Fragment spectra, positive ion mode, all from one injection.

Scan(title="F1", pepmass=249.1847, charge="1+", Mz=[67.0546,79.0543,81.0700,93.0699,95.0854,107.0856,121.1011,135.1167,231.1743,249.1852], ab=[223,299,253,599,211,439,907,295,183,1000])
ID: The ion is C16H25O2+. Estimated probability 1.00. Observed at 269 s.
Assigned peaks: 67.0546 = C5H7+; 79.0543 = C6H7+; 81.0700 = C6H9+; 93.0699 = C7H9+; 95.0854 = C7H11+; 107.0856 = C8H11+; 121.1011 = C9H13+; 135.1167 = C10H15+; 231.1743 = C16H23O+; 249.1852 = precursor

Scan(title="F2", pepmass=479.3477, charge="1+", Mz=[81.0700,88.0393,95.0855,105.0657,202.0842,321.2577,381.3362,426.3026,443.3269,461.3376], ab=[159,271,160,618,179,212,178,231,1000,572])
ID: Ion C27H47N2O5+, likely [M+H]+ of C27H46N2O5; structure open. Class: Steroids and steroid derivatives. Estimated probability 0.78. Observed at 272 s.
Assigned peaks: 81.0700 = C6H9+; 88.0393 = C3H6NO2+; 95.0855 = C7H11+; 105.0657 = C3H9N2O2+; 321.2577 = C24H33+; 381.3362 = C24H45O3+; 426.3026 = C27H40NO3+; 443.3269 = C27H43N2O3+; 461.3376 = C27H45N2O4+

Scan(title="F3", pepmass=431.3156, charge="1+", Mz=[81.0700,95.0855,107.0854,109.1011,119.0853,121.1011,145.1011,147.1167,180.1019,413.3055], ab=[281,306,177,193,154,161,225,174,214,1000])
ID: The ion is C27H43O4+. Class: Steroids and steroid derivatives. Estimated probability 1.00. Observed at 273 s.
Assigned peaks: 81.0700 = C6H9+; 95.0855 = C7H11+; 107.0854 = C8H11+; 109.1011 = C8H13+; 119.0853 = C9H11+; 121.1011 = C9H13+; 145.1011 = C11H13+; 147.1167 = C11H15+; 413.3055 = C27H41O3+

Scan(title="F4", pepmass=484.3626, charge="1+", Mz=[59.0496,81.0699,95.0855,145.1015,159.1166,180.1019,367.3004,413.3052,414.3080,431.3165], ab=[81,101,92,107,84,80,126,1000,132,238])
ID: The ion is C27H50NO6+. Class: Steroids and steroid derivatives. Estimated probability 0.99. Observed at 273 s.
Assigned peaks: 59.0496 = C3H7O+; 81.0699 = C6H9+; 95.0855 = C7H11+; 145.1015 = C11H13+; 159.1166 = C12H15+; 180.1019 = C10H14NO2+; 367.3004 = C26H39O+; 413.3052 = C27H41O3+; 431.3165 = C27H43O4+

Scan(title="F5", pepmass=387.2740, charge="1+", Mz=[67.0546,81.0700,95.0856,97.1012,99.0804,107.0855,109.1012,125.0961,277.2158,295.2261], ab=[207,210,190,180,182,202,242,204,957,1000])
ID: Ion C21H39O6+, likely [M+H]+ of C21H38O6; structure open. Estimated probability 0.95. Observed at 274 s.
Assigned peaks: 67.0546 = C5H7+; 81.0700 = C6H9+; 95.0856 = C7H11+; 97.1012 = C7H13+; 99.0804 = C6H11O+; 107.0855 = C8H11+; 109.1012 = C8H13+; 125.0961 = C8H13O+; 277.2158 = C18H29O2+; 295.2261 = C18H31O3+

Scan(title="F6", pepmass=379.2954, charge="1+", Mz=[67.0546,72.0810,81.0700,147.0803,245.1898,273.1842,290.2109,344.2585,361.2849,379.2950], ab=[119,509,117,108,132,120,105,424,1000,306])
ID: Ion C22H39N2O3+, likely [M+H]+ of C22H38N2O3; structure open. Estimated probability 0.89. Observed at 274 s.
Assigned peaks: 67.0546 = C5H7+; 72.0810 = C4H10N+; 81.0700 = C6H9+; 147.0803 = C10H11O+; 245.1898 = C17H25O+; 290.2109 = C18H28NO2+; 344.2585 = C22H34NO2+; 361.2849 = C22H37N2O2+; 379.2950 = precursor

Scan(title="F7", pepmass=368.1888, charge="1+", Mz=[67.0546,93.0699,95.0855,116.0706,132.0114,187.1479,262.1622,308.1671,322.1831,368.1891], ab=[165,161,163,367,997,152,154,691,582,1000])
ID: Ion C19H30NO4S+, likely [M+H]+ of C19H29NO4S; structure open. Estimated probability 0.91. Observed at 276 s.
Assigned peaks: 67.0546 = C5H7+; 93.0699 = C7H9+; 95.0855 = C7H11+; 116.0706 = C5H10NO2+; 132.0114 = C4H6NO2S+; 187.1479 = C14H19+; 262.1622 = C16H24NS+; 308.1671 = C17H26NO2S+; 322.1831 = C18H28NO2S+; 368.1891 = precursor

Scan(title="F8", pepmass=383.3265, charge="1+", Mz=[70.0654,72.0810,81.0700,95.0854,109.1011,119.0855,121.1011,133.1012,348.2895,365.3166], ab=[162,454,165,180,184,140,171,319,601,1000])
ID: Ion C22H43N2O3+, likely [M+H]+ of C22H42N2O3; structure open. Estimated probability 0.95. Observed at 277 s.
Assigned peaks: 70.0654 = C4H8N+; 72.0810 = C4H10N+; 81.0700 = C6H9+; 95.0854 = C7H11+; 109.1011 = C8H13+; 119.0855 = C9H11+; 121.1011 = C9H13+; 133.1012 = C10H13+; 348.2895 = C22H38NO2+; 365.3166 = C22H41N2O2+

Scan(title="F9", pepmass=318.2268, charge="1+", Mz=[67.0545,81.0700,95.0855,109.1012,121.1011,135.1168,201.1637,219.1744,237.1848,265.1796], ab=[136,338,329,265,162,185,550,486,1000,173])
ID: Ion C16H32NO5+, likely [M+NH4]+ of C16H28O5; structure open. Estimated probability 0.99. Observed at 277 s.
Assigned peaks: 67.0545 = C5H7+; 81.0700 = C6H9+; 95.0855 = C7H11+; 109.1012 = C8H13+; 121.1011 = C9H13+; 135.1168 = C10H15+; 201.1637 = C15H21+; 219.1744 = C15H23O+; 237.1848 = C15H25O2+; 265.1796 = C16H25O3+

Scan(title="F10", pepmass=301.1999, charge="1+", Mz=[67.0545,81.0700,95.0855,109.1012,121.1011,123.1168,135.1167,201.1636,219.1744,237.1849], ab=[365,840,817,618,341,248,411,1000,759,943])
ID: Level 3: related to the [M+H]+ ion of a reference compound, O=C(O)CCCCCCCCCCC(=O)CCCCC(=O)O, with -CH2 (-14.0157 Da). Formula C16H28O5, [M+H]+. Suggests one CH2 fewer (demethylated form or lower homolog). The formula is firmer than the structure. Observed at 277 s.
Assigned peaks: 67.0545 = C5H7+; 81.0700 = C6H9+; 95.0855 = C7H11+; 109.1012 = C8H13+; 121.1011 = C9H13+; 123.1168 = C9H15+; 135.1167 = C10H15+; 201.1636 = C15H21+; 219.1744 = C15H23O+; 237.1849 = C15H25O2+

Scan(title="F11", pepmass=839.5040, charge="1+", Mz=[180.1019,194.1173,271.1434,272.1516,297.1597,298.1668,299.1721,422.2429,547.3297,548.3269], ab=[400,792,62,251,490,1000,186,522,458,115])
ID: Unknown. Observed at 278 s.

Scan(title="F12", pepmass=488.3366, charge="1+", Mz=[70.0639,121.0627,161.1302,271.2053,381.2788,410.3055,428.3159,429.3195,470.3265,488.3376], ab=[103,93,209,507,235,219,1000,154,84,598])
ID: Ion C29H46NO5+, likely [M+H]+ of C29H45NO5; structure open. Estimated probability 0.94. Observed at 278 s.
Assigned peaks: 271.2053 = C19H27O+; 381.2788 = C26H37O2+; 410.3055 = C27H40NO2+; 428.3159 = C27H42NO3+; 470.3265 = C29H44NO4+; 488.3376 = precursor

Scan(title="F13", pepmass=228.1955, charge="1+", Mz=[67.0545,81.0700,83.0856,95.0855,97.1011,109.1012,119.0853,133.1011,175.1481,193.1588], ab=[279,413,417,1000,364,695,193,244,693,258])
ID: The ion is C13H26NO2+. Class: Fatty Acyls. Estimated probability 1.00. Observed at 280 s.
Assigned peaks: 67.0545 = C5H7+; 81.0700 = C6H9+; 83.0856 = C6H11+; 95.0855 = C7H11+; 97.1011 = C7H13+; 109.1012 = C8H13+; 119.0853 = C9H11+; 133.1011 = C10H13+; 175.1481 = C13H19+; 193.1588 = C13H21O+

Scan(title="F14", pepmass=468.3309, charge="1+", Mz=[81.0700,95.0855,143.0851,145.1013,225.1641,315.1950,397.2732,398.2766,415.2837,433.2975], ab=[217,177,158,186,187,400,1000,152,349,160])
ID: Tentative composition C26H46NO6+. Class: Steroids and steroid derivatives. Estimated probability 0.88. Observed at 280 s.
Assigned peaks: 81.0700 = C6H9+; 95.0855 = C7H11+; 143.0851 = C11H11+; 145.1013 = C11H13+; 225.1641 = C17H21+; 397.2732 = C26H37O3+; 415.2837 = C26H39O4+

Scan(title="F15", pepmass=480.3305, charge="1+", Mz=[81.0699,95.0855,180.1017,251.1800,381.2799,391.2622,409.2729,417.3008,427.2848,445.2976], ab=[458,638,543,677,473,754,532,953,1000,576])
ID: The ion is C27H46NO6+. Class: Steroids and steroid derivatives. Estimated probability 1.00. Observed at 280 s.
Assigned peaks: 81.0699 = C6H9+; 95.0855 = C7H11+; 180.1017 = C10H14NO2+; 251.1800 = C19H23+; 381.2799 = C26H37O2+; 391.2622 = C27H35O2+; 409.2729 = C27H37O3+; 417.3008 = C26H41O4+; 427.2848 = C27H39O4+

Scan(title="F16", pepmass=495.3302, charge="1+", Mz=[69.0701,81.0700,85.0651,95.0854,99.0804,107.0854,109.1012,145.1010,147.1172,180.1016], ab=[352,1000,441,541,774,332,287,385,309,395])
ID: The ion is C28H47O7+. Estimated probability 0.99. Observed at 281 s.
Candidates for C28H46O7 [M+H]+, with the chance of each: 10% Pladienolide A, CCC(O)C(C)C1OC1CC(C)C=CC=C(C)C1OC(=O)CC(O)CCC(C)(O)C(O)C=CC1C; 7% CCC(O)C(C)C1OC1CC(C)C=CC=CC1OC(=O)C(C)C(O)CCC(C)(O)C(O)C=CC1C; 4% CCC(O)C(C)C1OC1CC(C)(O)C=CC=C(C)C1OC(=O)CC(O)CCC(C)(O)CC=CC1C; 3% CCC(O)C(C)C1OC1CC(C)C=CC=C(C)C1OC(=O)CC(O)CCC(C)(O)CCC(=O)C1C; 76% something else
Assigned peaks: 69.0701 = C5H9+; 81.0700 = C6H9+; 85.0651 = C5H9O+; 95.0854 = C7H11+; 99.0804 = C6H11O+; 107.0854 = C8H11+; 109.1012 = C8H13+; 145.1010 = C11H13+; 147.1172 = C11H15+

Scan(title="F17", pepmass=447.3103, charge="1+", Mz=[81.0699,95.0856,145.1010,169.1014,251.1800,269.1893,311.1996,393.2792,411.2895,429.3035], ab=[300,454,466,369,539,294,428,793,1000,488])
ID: Tentative composition C27H43O5+. Estimated probability 0.75. Observed at 283 s.
Assigned peaks: 81.0699 = C6H9+; 95.0856 = C7H11+; 145.1010 = C11H13+; 169.1014 = C13H13+; 269.1893 = C19H25O+; 393.2792 = C27H37O2+; 411.2895 = C27H39O3+

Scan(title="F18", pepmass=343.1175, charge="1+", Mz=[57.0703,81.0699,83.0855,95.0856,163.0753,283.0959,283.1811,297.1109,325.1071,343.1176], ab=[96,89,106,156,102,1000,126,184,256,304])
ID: The ion is C19H19O6+. Estimated probability 0.97. Observed at 284 s.
Assigned peaks: 57.0703 = C4H9+; 81.0699 = C6H9+; 83.0855 = C6H11+; 95.0856 = C7H11+; 163.0753 = C10H11O2+; 283.0959 = C17H15O4+; 297.1109 = C18H17O4+; 325.1071 = C19H17O5+; 343.1176 = precursor

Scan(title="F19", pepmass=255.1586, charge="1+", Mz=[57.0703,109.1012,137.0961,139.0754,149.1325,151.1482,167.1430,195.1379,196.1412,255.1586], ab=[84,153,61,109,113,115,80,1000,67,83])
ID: The ion is C14H23O4+. Estimated probability 0.99. Observed at 284 s.
Assigned peaks: 57.0703 = C4H9+; 109.1012 = C8H13+; 137.0961 = C9H13O+; 139.0754 = C8H11O2+; 149.1325 = C11H17+; 151.1482 = C11H19+; 167.1430 = C11H19O+; 195.1379 = C12H19O2+; 255.1586 = precursor

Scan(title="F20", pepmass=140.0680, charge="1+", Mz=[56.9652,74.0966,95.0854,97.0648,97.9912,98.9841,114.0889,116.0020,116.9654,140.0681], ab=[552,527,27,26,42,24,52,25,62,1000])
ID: No annotation. Observed at 286 s.

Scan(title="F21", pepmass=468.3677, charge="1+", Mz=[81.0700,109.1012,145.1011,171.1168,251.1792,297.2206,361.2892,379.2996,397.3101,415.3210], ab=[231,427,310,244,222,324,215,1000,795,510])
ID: Ion C27H50NO5+, likely [M+NH4]+ of C27H46O5; structure open. Class: Steroids and steroid derivatives. Estimated probability 0.95. Observed at 286 s.
Assigned peaks: 81.0700 = C6H9+; 109.1012 = C8H13+; 145.1011 = C11H13+; 171.1168 = C13H15+; 251.1792 = C19H23+; 379.2996 = C27H39O+; 397.3101 = C27H41O2+; 415.3210 = C27H43O3+

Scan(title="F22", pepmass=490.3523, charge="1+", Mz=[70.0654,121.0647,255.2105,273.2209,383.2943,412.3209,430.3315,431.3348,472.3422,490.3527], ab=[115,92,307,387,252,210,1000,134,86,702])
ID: The ion is C29H48NO5+. Class: Steroids and steroid derivatives. Estimated probability 1.00. Observed at 286 s.
Assigned peaks: 70.0654 = C4H8N+; 121.0647 = C8H9O+; 255.2105 = C19H27+; 273.2209 = C19H29O+; 383.2943 = C26H39O2+; 412.3209 = C27H42NO2+; 430.3315 = C27H44NO3+; 472.3422 = C29H46NO4+; 490.3527 = precursor

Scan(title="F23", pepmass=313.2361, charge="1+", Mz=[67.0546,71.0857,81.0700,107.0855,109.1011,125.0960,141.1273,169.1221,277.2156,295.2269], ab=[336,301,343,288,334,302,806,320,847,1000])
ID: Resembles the [M+H-H2O]+ spectrum of FA 18:2;O3 (m/z 311.2217); the precursor differs by +H2. That gives C18H33O4+. The link is tentative. Observed at 287 s.
Assigned peaks: 67.0546 = C5H7+; 71.0857 = C5H11+; 81.0700 = C6H9+; 107.0855 = C8H11+; 109.1011 = C8H13+; 125.0960 = C8H13O+; 277.2156 = C18H29O2+; 295.2269 = C18H31O3+

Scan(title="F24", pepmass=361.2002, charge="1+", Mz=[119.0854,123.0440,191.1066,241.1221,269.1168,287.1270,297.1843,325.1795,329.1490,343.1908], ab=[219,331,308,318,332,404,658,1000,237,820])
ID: The ion is C21H29O5+. Estimated probability 1.00. Observed at 289 s.
Assigned peaks: 119.0854 = C9H11+; 123.0440 = C7H7O2+; 191.1066 = C12H15O2+; 241.1221 = C16H17O2+; 287.1270 = C17H19O4+; 297.1843 = C20H25O2+; 325.1795 = C21H25O3+; 343.1908 = C21H27O4+

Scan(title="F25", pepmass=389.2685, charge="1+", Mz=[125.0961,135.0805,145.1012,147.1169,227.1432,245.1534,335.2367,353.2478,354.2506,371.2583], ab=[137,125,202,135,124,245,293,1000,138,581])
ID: The ion is C24H37O4+. Class: Steroids and steroid derivatives. Estimated probability 1.00. Observed at 289 s.
Assigned peaks: 125.0961 = C8H13O+; 135.0805 = C9H11O+; 145.1012 = C11H13+; 147.1169 = C11H15+; 227.1432 = C16H19O+; 245.1534 = C16H21O2+; 335.2367 = C24H31O+; 353.2478 = C24H33O2+; 371.2583 = C24H35O3+

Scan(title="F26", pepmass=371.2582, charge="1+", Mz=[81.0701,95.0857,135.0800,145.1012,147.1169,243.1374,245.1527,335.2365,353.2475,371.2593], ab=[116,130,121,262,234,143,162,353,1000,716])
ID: The ion is C24H35O3+. Class: Steroids and steroid derivatives. May be an in-source fragment. Estimated probability 1.00. Observed at 289 s.
Assigned peaks: 81.0701 = C6H9+; 95.0857 = C7H11+; 135.0800 = C9H11O+; 145.1012 = C11H13+; 147.1169 = C11H15+; 243.1374 = C16H19O2+; 245.1527 = C16H21O2+; 335.2365 = C24H31O+; 353.2475 = C24H33O2+; 371.2593 = precursor

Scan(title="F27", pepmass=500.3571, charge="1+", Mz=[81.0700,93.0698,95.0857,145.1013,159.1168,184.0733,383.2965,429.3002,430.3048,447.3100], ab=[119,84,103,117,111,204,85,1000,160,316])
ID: The ion is C27H50NO7+. Class: Steroids and steroid derivatives. Estimated probability 0.97. Observed at 290 s.
Assigned peaks: 81.0700 = C6H9+; 93.0698 = C7H9+; 95.0857 = C7H11+; 145.1013 = C11H13+; 159.1168 = C12H15+; 184.0733 = C9H12O4+•; 383.2965 = C26H39O2+; 429.3002 = C27H41O4+; 447.3100 = C27H43O5+

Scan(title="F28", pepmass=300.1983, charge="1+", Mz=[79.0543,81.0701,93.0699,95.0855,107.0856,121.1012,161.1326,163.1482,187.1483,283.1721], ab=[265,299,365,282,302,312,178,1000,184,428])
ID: The ion is C16H30NO2S+. Estimated probability 0.93. Observed at 290 s.
Assigned peaks: 79.0543 = C6H7+; 81.0701 = C6H9+; 93.0699 = C7H9+; 95.0855 = C7H11+; 107.0856 = C8H11+; 121.1012 = C9H13+; 161.1326 = C12H17+; 163.1482 = C12H19+; 187.1483 = C14H19+; 283.1721 = C16H27O2S+

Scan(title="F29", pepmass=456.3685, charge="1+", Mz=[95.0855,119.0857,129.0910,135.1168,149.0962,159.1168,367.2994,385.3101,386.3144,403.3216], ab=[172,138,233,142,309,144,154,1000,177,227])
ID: The ion is C26H50NO5+. Class: Steroids and steroid derivatives. Estimated probability 0.99. Observed at 290 s.
Assigned peaks: 95.0855 = C7H11+; 119.0857 = C9H11+; 129.0910 = C7H13O2+; 135.1168 = C10H15+; 149.0962 = C10H13O+; 159.1168 = C12H15+; 367.2994 = C26H39O+; 385.3101 = C26H41O2+; 403.3216 = C26H43O3+

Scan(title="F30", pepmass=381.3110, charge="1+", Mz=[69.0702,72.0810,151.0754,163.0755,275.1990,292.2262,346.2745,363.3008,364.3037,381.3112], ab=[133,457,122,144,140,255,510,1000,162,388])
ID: Tentative composition C22H41N2O3+. Estimated probability 0.56. Observed at 292 s.
Assigned peaks: 69.0702 = C5H9+; 72.0810 = C4H10N+; 151.0754 = C9H11O2+; 163.0755 = C10H11O2+; 292.2262 = C18H30NO2+; 346.2745 = C22H36NO2+; 363.3008 = C22H39N2O2+; 381.3112 = precursor

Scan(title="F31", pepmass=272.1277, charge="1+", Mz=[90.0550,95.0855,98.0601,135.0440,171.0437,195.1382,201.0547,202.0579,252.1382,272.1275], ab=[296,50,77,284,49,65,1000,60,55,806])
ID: Tentative: Piperyline (C16H17NO3, [M+H]+), O=C(C=CC=Cc1ccc2c(c1)OCO2)N1CCCC1, or a close isomer. Observed at 294 s.
Assigned peaks: 98.0601 = C5H8NO+; 135.0440 = C8H7O2+; 171.0437 = C11H7O2+; 201.0547 = C12H9O3+; 272.1275 = precursor

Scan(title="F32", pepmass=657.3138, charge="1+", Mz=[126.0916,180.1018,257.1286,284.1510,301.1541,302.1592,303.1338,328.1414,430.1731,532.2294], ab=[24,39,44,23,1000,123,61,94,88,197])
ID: Unassigned. Observed at 294 s.

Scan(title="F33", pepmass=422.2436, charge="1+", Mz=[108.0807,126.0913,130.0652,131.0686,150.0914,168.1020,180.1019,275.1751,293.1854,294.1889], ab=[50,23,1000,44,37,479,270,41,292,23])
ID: Ion C25H32N3O3+, likely [M+H]+ of C25H31N3O3; structure open. Estimated probability 0.90. Observed at 294 s.
Assigned peaks: 108.0807 = C7H10N+; 130.0652 = C9H8N+; 168.1020 = C9H14NO2+; 180.1019 = C10H14NO2+; 275.1751 = C16H23N2O2+; 293.1854 = C16H25N2O3+

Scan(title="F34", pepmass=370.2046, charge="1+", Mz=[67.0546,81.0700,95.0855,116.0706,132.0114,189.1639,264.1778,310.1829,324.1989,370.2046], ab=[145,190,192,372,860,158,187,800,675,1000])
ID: Ion C19H32NO4S+, likely [M+H]+ of C19H31NO4S; structure open. Class: Carboxylic acids and derivatives. Estimated probability 0.88. Observed at 294 s.
Assigned peaks: 67.0546 = C5H7+; 81.0700 = C6H9+; 95.0855 = C7H11+; 116.0706 = C5H10NO2+; 132.0114 = C4H6NO2S+; 189.1639 = C14H21+; 264.1778 = C16H26NS+; 310.1829 = C17H28NO2S+; 324.1989 = C18H30NO2S+; 370.2046 = precursor

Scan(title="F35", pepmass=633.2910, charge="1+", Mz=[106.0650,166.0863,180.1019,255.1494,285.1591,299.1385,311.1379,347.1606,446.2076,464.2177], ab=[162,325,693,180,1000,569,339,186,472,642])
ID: The ion is C34H41N4O8+. Estimated probability 0.92. Observed at 295 s.
Assigned peaks: 106.0650 = C7H8N+; 166.0863 = C9H12NO2+; 180.1019 = C10H14NO2+; 255.1494 = C16H19N2O+; 285.1591 = C17H21N2O2+; 299.1385 = C17H19N2O3+; 311.1379 = C18H19N2O3+; 347.1606 = C18H23N2O5+; 446.2076 = C26H28N3O4+; 464.2177 = C26H30N3O5+

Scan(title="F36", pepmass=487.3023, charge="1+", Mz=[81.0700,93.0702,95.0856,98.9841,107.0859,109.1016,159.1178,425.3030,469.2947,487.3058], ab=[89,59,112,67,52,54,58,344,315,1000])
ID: Ion C27H44NaO6+, likely [M+Na]+ of C27H44O6; structure open. Estimated probability 0.96. Observed at 295 s.
Assigned peaks: 81.0700 = C6H9+; 93.0702 = C7H9+; 95.0856 = C7H11+; 107.0859 = C8H11+; 109.1016 = C8H13+; 159.1178 = C12H15+; 425.3030 = C26H42NaO3+; 469.2947 = C27H42NaO5+; 487.3058 = precursor

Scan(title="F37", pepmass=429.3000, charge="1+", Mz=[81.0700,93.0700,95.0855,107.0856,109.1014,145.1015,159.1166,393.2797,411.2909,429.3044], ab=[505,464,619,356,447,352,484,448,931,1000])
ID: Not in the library, but it fragments like 9-acetyl-17-hydroxy-10,14-dimethyl-20-oxahexacyclo[11.9.0.0<2,10>.0<4,9>.0<14, 19>.0<19,21>]docosane (CC(=O)C12CCCCC1CC1C3CC4OC45CC(O)CCC5(C)C3CCC12C) offset by +42.0106 = +C2H2O. So [M+H]+ of C27H40O4. The link is tentative. Observed at 296 s.
Assigned peaks: 81.0700 = C6H9+; 93.0700 = C7H9+; 95.0855 = C7H11+; 107.0856 = C8H11+; 109.1014 = C8H13+; 145.1015 = C11H13+; 159.1166 = C12H15+; 393.2797 = C27H37O2+; 411.2909 = C27H39O3+; 429.3044 = precursor

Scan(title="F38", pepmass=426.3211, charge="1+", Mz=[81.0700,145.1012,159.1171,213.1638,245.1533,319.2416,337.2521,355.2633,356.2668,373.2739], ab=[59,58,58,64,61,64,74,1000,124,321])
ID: Putatively cholic acid (C24H40O5, [M+NH4]+): CC(CCC(=O)O)C1CCC2C3C(O)CC4CC(O)CCC4(C)C3CC(O)C12C Stereochemistry is not determined. Observed at 297 s.
Assigned peaks: 81.0700 = C6H9+; 145.1012 = C11H13+; 159.1171 = C12H15+; 213.1638 = C16H21+; 337.2521 = C24H33O+; 355.2633 = C24H35O2+; 373.2739 = C24H37O3+

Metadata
Organism: Homo sapiens
Instrument: Q Exactive
Sample metadata: treatment: stored dry (no buffer); method: C18 RP UHPLC positive, Q Exactive; material: stool
Study: Neurogerm Core buffer-stored samples.
Keywords: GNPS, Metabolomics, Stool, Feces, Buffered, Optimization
